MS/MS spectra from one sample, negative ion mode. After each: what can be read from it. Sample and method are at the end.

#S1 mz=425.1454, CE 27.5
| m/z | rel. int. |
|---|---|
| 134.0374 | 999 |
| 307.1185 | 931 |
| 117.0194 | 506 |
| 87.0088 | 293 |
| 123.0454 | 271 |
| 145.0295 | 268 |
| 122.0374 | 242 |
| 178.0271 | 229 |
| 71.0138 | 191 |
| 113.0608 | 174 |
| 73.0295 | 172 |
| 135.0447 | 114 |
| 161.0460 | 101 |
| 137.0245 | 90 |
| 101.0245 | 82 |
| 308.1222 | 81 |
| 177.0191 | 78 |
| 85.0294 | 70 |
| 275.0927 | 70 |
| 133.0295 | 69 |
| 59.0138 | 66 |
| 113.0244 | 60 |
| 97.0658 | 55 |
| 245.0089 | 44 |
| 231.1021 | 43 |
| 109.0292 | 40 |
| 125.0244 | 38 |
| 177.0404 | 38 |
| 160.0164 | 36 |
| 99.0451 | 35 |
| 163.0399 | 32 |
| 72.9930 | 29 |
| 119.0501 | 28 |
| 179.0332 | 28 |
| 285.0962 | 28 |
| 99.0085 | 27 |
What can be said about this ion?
Composition C20H25O10-; not identified further.
Fragment ions: 59.0138 = C2H3O2-; 71.0138 = C3H3O2-; 73.0295 = C3H5O2-; 85.0294 = C4H5O2-; 87.0088 = C3H3O3-; 97.0658 = C6H9O-; 101.0245 = C4H5O3-; 109.0292 = C6H5O2-; 113.0244 = C5H5O3-; 113.0608 = C6H9O2-; 117.0194 = C4H5O4-; 122.0374 = C7H6O2-•; 123.0454 = C7H7O2-; 133.0295 = C8H5O2-; 134.0374 = C8H6O2-•; 135.0447 = C8H7O2-; 137.0245 = C7H5O3-; 145.0295 = C9H5O2-; 161.0460 = C6H9O5-; 177.0191 = C9H5O4-; 178.0271 = C9H6O4-•; 275.0927 = C15H15O5-; 307.1185 = C16H19O6-

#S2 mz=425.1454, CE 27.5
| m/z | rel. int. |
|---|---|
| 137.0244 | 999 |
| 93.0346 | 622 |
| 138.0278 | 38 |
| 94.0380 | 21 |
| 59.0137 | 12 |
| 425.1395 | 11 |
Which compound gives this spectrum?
Likely formula C20H26O10 ([M-H]-, ion C20H25O10-).
Fragment ions: 93.0346 = C6H5O-; 137.0244 = C7H5O3-

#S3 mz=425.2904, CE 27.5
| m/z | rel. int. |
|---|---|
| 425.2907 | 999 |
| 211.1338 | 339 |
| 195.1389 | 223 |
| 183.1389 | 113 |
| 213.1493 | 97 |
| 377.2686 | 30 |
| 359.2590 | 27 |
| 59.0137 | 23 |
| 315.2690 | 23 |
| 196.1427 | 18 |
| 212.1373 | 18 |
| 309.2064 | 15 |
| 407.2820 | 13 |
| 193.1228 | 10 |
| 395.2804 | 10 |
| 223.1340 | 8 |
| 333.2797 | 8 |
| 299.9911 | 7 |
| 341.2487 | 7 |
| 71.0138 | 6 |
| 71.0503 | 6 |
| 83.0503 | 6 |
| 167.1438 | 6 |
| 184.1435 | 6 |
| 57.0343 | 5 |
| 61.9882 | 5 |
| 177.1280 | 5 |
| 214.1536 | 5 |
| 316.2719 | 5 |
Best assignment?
Composition C24H41O6-; not identified further. Likely class: Fatty Acyls.
Fragment ions: 59.0137 = C2H3O2-; 183.1389 = C11H19O2-; 195.1389 = C12H19O2-; 211.1338 = C12H19O3-; 213.1493 = C12H21O3-; 315.2690 = C22H35O-; 359.2590 = C23H35O3- (CH6O3 lost); 425.2907 = precursor

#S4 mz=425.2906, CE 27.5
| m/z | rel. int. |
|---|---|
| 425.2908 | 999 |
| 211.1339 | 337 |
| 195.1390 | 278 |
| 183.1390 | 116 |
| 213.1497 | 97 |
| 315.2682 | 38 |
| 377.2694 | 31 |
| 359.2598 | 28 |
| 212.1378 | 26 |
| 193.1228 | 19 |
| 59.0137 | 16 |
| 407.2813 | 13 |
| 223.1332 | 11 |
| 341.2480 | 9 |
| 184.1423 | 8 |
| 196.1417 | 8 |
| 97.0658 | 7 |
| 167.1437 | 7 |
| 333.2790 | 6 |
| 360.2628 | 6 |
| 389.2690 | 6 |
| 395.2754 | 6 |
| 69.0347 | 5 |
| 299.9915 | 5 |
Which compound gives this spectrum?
Composition C24H41O6-; not identified further. Likely class: Fatty Acyls.
Fragment ions: 59.0137 = C2H3O2-; 183.1390 = C11H19O2-; 193.1228 = C12H17O2-; 195.1390 = C12H19O2-; 211.1339 = C12H19O3-; 213.1497 = C12H21O3-; 359.2598 = C23H35O3- (CH6O3 lost); 377.2694 = C23H37O4- (CH4O2 lost); 425.2908 = precursor

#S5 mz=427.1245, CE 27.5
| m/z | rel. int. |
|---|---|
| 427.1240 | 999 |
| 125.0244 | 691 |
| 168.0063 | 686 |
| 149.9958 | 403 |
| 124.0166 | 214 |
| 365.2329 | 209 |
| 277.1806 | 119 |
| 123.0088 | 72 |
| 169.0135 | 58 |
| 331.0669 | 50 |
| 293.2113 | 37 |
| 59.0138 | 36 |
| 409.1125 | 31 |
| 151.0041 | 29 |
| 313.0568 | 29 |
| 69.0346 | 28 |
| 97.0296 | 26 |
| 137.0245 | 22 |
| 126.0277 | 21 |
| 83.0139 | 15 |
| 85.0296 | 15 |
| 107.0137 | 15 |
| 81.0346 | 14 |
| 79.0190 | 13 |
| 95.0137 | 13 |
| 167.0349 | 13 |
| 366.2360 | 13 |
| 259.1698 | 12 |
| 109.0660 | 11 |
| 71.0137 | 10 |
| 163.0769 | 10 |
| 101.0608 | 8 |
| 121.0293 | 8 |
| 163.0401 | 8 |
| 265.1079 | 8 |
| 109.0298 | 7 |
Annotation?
Likely formula C19H24O11 ([M-H]-, ion C19H23O11-).
Fragment ions: 59.0138 = C2H3O2-; 69.0346 = C4H5O-; 124.0166 = C6H4O3-•; 125.0244 = C6H5O3-; 168.0063 = C7H4O5-•; 313.0568 = C13H13O9-; 331.0669 = C13H15O10- (C6H8O lost); 427.1240 = precursor

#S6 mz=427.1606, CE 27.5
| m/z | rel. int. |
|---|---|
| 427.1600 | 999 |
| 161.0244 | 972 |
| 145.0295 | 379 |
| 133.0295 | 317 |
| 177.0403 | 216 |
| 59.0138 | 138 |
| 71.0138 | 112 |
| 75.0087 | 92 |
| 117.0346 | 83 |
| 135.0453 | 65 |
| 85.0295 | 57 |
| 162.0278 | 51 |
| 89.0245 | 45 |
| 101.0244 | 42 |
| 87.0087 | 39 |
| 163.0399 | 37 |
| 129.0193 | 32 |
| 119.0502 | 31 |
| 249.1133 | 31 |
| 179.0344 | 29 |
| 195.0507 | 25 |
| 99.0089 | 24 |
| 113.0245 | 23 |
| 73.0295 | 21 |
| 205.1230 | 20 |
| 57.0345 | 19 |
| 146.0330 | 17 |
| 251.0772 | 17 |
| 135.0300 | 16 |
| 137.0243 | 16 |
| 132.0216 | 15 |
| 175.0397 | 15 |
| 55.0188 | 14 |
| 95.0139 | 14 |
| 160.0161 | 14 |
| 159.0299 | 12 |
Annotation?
Likely formula C20H28O10 ([M-H]-, ion C20H27O10-).
Fragment ions: 59.0138 = C2H3O2-; 71.0138 = C3H3O2-; 75.0087 = C2H3O3-; 85.0295 = C4H5O2-; 87.0087 = C3H3O3-; 89.0245 = C3H5O3-; 101.0244 = C4H5O3-; 117.0346 = C8H5O-; 133.0295 = C8H5O2-; 135.0453 = C8H7O2-; 145.0295 = C9H5O2-; 161.0244 = C9H5O3-; 177.0403 = C6H9O6-; 427.1600 = precursor

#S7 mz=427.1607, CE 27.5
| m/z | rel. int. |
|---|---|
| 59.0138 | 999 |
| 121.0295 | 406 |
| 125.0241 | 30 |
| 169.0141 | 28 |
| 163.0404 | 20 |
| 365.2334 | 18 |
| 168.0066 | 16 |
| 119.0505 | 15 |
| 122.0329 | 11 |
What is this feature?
Composition C20H27O10-; not identified further.
Fragment ions: 59.0138 = C2H3O2-; 121.0295 = C7H5O2-

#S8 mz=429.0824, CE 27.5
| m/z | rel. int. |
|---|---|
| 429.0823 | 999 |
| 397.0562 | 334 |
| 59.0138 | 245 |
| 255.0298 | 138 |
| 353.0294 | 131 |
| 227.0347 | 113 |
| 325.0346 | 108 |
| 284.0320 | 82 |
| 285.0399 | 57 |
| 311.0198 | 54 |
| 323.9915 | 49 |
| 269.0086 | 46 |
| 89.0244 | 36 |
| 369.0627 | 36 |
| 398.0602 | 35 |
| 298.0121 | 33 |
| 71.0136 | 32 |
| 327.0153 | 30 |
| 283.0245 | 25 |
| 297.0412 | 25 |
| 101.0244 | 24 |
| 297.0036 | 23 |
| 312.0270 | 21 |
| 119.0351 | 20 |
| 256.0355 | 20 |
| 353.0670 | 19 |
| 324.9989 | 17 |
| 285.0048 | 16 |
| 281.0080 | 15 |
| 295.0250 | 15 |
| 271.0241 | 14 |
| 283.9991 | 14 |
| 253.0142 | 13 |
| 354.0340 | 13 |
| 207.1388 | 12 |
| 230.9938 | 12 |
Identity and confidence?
Composition C21H17O10-; not identified further.
Fragment ions: 59.0138 = C2H3O2-; 71.0136 = C3H3O2-; 89.0244 = C3H5O3-; 101.0244 = C4H5O3-; 119.0351 = C4H7O4-; 227.0347 = C13H7O4-; 297.0412 = C16H9O6-; 353.0670 = C19H13O7- (C2H4O3 lost); 369.0627 = C19H13O8- (C2H4O2 lost); 397.0562 = C20H13O9- (CH4O lost); 429.0823 = precursor

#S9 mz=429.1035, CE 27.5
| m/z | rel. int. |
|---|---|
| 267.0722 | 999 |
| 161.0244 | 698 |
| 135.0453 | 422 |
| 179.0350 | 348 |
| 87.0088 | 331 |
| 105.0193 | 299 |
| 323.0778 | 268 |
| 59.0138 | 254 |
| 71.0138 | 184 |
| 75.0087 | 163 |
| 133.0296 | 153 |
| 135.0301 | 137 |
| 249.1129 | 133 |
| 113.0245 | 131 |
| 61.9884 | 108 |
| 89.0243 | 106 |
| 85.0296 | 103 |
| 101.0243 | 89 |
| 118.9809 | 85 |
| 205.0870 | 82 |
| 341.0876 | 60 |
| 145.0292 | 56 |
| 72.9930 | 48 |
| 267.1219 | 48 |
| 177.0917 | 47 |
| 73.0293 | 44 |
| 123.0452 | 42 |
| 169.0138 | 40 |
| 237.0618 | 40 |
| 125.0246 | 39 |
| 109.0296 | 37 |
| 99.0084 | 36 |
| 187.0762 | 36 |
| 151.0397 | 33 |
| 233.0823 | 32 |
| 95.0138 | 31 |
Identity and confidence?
Composition C18H21O12-; not identified further.
Fragment ions: 59.0138 = C2H3O2-; 71.0138 = C3H3O2-; 72.9930 = C2HO3-; 73.0293 = C3H5O2-; 75.0087 = C2H3O3-; 85.0296 = C4H5O2-; 87.0088 = C3H3O3-; 89.0243 = C3H5O3-; 101.0243 = C4H5O3-; 105.0193 = C3H5O4-; 113.0245 = C5H5O3-; 123.0452 = C7H7O2-; 133.0296 = C8H5O2-; 135.0301 = C4H7O5-; 135.0453 = C8H7O2-; 145.0292 = C9H5O2-; 161.0244 = C9H5O3-; 169.0138 = C7H5O5-; 177.0917 = C11H13O2-; 179.0350 = C9H7O4-; 205.0870 = C12H13O3-; 237.0618 = C8H13O8-; 249.1129 = C14H17O4-; 267.0722 = C9H15O9-; 323.0778 = C15H15O8-; 341.0876 = C15H17O9- (C3H4O3 lost)

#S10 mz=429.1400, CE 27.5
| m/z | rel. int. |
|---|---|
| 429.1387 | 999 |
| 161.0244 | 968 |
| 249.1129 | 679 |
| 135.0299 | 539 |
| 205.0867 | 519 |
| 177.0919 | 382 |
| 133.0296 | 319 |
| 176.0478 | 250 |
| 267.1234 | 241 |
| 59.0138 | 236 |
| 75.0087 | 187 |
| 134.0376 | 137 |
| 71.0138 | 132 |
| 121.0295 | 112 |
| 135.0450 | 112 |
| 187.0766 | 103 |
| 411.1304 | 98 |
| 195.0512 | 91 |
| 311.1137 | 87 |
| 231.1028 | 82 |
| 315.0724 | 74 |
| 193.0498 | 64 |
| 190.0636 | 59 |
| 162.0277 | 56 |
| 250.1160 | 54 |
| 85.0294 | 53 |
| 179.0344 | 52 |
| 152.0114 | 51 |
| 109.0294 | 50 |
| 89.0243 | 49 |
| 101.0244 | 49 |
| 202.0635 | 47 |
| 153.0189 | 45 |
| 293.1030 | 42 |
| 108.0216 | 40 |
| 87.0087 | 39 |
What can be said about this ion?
Likely formula C19H26O11 ([M-H]-, ion C19H25O11-).
Fragment ions: 59.0138 = C2H3O2-; 71.0138 = C3H3O2-; 75.0087 = C2H3O3-; 85.0294 = C4H5O2-; 87.0087 = C3H3O3-; 89.0243 = C3H5O3-; 101.0244 = C4H5O3-; 109.0294 = C6H5O2-; 121.0295 = C7H5O2-; 133.0296 = C8H5O2-; 134.0376 = C8H6O2-•; 135.0299 = C4H7O5-; 135.0450 = C8H7O2-; 153.0189 = C7H5O4-; 161.0244 = C9H5O3-; 176.0478 = C10H8O3-•; 177.0919 = C11H13O2-; 179.0344 = C9H7O4-; 187.0766 = C12H11O2-; 195.0512 = C6H11O7-; 205.0867 = C12H13O3-; 231.1028 = C14H15O3-; 249.1129 = C14H17O4-; 267.1234 = C14H19O5-; 293.1030 = C15H17O6-; 311.1137 = C15H19O7-; 315.0724 = C13H15O9-; 411.1304 = C19H23O10- (H2O lost); 429.1387 = precursor

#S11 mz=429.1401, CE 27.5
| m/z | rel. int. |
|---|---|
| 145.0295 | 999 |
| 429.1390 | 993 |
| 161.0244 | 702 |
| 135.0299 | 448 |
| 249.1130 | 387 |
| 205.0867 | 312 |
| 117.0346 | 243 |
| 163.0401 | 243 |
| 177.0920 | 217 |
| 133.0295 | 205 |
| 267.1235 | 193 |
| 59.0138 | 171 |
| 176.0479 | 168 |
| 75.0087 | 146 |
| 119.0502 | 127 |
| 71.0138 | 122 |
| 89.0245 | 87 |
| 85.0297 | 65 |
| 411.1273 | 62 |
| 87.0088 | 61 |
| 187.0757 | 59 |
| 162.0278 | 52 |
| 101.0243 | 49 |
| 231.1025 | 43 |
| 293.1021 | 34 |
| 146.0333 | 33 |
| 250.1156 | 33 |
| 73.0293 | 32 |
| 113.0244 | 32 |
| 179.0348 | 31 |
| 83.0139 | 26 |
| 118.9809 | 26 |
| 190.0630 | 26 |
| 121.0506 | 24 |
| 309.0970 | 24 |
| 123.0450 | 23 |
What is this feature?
Likely formula C19H26O11 ([M-H]-, ion C19H25O11-).
Fragment ions: 59.0138 = C2H3O2-; 71.0138 = C3H3O2-; 75.0087 = C2H3O3-; 85.0297 = C4H5O2-; 87.0088 = C3H3O3-; 89.0245 = C3H5O3-; 101.0243 = C4H5O3-; 117.0346 = C8H5O-; 119.0502 = C8H7O-; 133.0295 = C8H5O2-; 135.0299 = C4H7O5-; 145.0295 = C9H5O2-; 161.0244 = C9H5O3-; 163.0401 = C9H7O3-; 176.0479 = C10H8O3-•; 177.0920 = C11H13O2-; 205.0867 = C12H13O3-; 231.1025 = C14H15O3-; 249.1130 = C14H17O4-; 267.1235 = C14H19O5-; 429.1390 = precursor

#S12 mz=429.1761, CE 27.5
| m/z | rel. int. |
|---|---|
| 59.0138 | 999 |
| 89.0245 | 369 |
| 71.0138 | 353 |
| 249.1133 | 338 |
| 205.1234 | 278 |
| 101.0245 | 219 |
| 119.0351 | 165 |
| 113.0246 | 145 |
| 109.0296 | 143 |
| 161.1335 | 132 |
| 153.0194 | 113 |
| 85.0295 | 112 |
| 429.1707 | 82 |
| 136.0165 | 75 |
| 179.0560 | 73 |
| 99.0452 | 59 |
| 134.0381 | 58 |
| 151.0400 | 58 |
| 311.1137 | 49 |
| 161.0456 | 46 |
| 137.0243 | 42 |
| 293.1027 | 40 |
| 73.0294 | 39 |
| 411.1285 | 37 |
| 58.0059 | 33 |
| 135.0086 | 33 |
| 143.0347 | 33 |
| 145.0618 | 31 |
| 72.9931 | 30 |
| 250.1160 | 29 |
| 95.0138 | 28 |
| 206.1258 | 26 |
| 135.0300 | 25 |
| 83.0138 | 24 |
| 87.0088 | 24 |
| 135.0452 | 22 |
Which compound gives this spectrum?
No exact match. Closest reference: 12:4+3O fatty acyl hexoside, O=C(O)CC1CCC(=O)C1CC=CCCOC1OC(CO)C(O)C(O)C1O ([M-H]- 387.1661), shifted by +42.0106 (+C2H2O). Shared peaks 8, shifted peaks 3. That gives C20H30O10 ([M-H]-). The link is tentative.
Fragment ions: 59.0138 = C2H3O2-; 71.0138 = C3H3O2-; 73.0294 = C3H5O2-; 83.0138 = C4H3O2-; 85.0295 = C4H5O2-; 87.0088 = C3H3O3-; 89.0245 = C3H5O3-; 95.0138 = C5H3O2-; 99.0452 = C5H7O2-; 101.0245 = C4H5O3-; 113.0246 = C5H5O3-; 119.0351 = C4H7O4-; 137.0243 = C7H5O3-; 143.0347 = C6H7O4-; 161.0456 = C6H9O5-; 205.1234 = C13H17O2-; 249.1133 = C14H17O4-

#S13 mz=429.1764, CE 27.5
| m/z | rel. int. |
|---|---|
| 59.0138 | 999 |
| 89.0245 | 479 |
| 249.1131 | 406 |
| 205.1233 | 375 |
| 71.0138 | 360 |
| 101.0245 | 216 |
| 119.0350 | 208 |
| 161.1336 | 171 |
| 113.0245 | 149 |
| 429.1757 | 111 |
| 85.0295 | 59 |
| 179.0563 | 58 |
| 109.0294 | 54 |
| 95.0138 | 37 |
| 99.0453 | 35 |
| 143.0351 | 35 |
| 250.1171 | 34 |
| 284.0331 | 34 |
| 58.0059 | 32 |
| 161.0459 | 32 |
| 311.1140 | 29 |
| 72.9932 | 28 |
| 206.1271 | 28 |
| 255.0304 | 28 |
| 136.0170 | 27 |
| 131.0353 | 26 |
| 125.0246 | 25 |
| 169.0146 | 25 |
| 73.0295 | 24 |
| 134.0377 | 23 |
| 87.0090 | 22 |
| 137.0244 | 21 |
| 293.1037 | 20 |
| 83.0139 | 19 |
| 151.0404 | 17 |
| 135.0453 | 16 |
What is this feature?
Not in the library, but it fragments like 12:4+3O fatty acyl hexoside (O=C(O)CC1CCC(=O)C1CC=CCCOC1OC(CO)C(O)C(O)C1O) offset by +42.0106 = +C2H2O. 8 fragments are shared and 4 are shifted. Formula C20H30O10, [M-H]-. Reads as an acetyl group added. Treat the relationship as a lead only.
Fragment ions: 59.0138 = C2H3O2-; 71.0138 = C3H3O2-; 73.0295 = C3H5O2-; 83.0139 = C4H3O2-; 85.0295 = C4H5O2-; 87.0090 = C3H3O3-; 89.0245 = C3H5O3-; 95.0138 = C5H3O2-; 99.0453 = C5H7O2-; 101.0245 = C4H5O3-; 113.0245 = C5H5O3-; 119.0350 = C4H7O4-; 125.0246 = C6H5O3-; 131.0353 = C5H7O4-; 137.0244 = C7H5O3-; 143.0351 = C6H7O4-; 161.0459 = C6H9O5-; 205.1233 = C13H17O2-; 249.1131 = C14H17O4-; 429.1757 = precursor

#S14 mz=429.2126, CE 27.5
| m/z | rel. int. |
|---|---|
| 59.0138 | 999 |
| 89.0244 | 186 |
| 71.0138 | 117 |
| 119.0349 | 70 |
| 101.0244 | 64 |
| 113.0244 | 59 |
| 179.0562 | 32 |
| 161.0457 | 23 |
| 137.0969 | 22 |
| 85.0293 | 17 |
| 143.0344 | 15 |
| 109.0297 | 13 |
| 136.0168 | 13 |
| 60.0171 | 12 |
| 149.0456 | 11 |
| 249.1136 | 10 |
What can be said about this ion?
Likely formula C21H34O9 ([M-H]-, ion C21H33O9-).
Fragment ions: 59.0138 = C2H3O2-; 71.0138 = C3H3O2-; 89.0244 = C3H5O3-; 101.0244 = C4H5O3-; 113.0244 = C5H5O3-; 119.0349 = C4H7O4-

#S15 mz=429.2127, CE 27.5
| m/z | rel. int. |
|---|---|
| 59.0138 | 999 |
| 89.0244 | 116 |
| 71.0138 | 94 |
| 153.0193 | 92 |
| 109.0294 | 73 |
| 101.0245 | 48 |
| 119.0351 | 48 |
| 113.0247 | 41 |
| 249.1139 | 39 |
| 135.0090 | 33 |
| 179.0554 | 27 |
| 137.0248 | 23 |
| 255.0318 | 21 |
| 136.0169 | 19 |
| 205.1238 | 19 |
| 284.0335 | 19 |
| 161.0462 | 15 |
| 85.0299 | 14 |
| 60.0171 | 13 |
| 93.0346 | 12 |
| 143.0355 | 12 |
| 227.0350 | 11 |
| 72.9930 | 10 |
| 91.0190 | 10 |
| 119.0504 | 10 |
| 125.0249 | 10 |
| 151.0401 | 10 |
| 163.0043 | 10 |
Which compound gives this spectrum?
Composition C21H33O9-; not identified further.
Fragment ions: 59.0138 = C2H3O2-; 71.0138 = C3H3O2-; 89.0244 = C3H5O3-; 101.0245 = C4H5O3-; 109.0294 = C6H5O2-; 113.0247 = C5H5O3-; 119.0351 = C4H7O4-; 153.0193 = C7H5O4-

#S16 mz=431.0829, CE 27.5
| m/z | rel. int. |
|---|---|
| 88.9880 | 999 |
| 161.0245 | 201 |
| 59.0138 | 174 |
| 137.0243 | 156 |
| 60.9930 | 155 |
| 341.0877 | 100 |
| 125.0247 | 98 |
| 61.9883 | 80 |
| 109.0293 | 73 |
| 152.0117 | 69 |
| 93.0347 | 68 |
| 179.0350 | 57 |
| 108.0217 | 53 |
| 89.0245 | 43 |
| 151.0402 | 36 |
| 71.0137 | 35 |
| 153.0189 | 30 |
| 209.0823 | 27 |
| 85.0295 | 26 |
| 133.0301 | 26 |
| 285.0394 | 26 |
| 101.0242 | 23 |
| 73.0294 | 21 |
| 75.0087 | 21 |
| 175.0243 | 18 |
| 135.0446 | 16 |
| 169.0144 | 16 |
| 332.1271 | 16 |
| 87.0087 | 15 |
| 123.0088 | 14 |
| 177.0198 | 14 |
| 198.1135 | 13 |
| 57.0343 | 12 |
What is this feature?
Level 4: C17H20O13 | [M-H]-.
Fragment ions: 59.0138 = C2H3O2-; 60.9930 = CHO3-; 88.9880 = C2HO4-; 89.0245 = C3H5O3-; 93.0347 = C6H5O-; 109.0293 = C6H5O2-; 125.0247 = C6H5O3-; 137.0243 = C7H5O3-; 161.0245 = C9H5O3-; 179.0350 = C9H7O4-; 341.0877 = C15H17O9- (C2H2O4 lost)

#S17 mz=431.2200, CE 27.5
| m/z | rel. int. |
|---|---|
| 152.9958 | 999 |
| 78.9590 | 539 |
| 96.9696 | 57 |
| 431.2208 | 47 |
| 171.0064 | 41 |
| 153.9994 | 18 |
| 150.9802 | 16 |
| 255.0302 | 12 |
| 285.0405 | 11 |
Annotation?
Lipid LPA 18:3 (C21H37O7P, [M-H]-); chains and positions are not fixed.
Fragment ions: 78.9590 = O3P-; 96.9696 = H2O4P-; 152.9958 = C3H6O5P-; 171.0064 = C3H8O6P-; 431.2208 = precursor

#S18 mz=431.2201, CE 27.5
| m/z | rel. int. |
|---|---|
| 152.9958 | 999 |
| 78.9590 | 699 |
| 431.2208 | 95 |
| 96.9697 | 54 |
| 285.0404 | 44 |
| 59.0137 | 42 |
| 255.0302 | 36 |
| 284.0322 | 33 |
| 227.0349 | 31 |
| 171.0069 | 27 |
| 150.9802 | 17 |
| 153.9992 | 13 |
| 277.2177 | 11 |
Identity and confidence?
Lipid LPA 18:3 (C21H37O7P, [M-H]-); chains and positions are not fixed.
Fragment ions: 59.0137 = C2H3O2-; 78.9590 = O3P-; 96.9697 = H2O4P-; 152.9958 = C3H6O5P-; 431.2208 = precursor

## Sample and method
Species named by the depositors: Rosa multiflora
MS platform: Q Exactive
Title: Reference metabolome of Rosa multiflora, several tissues, redundant spectra removed
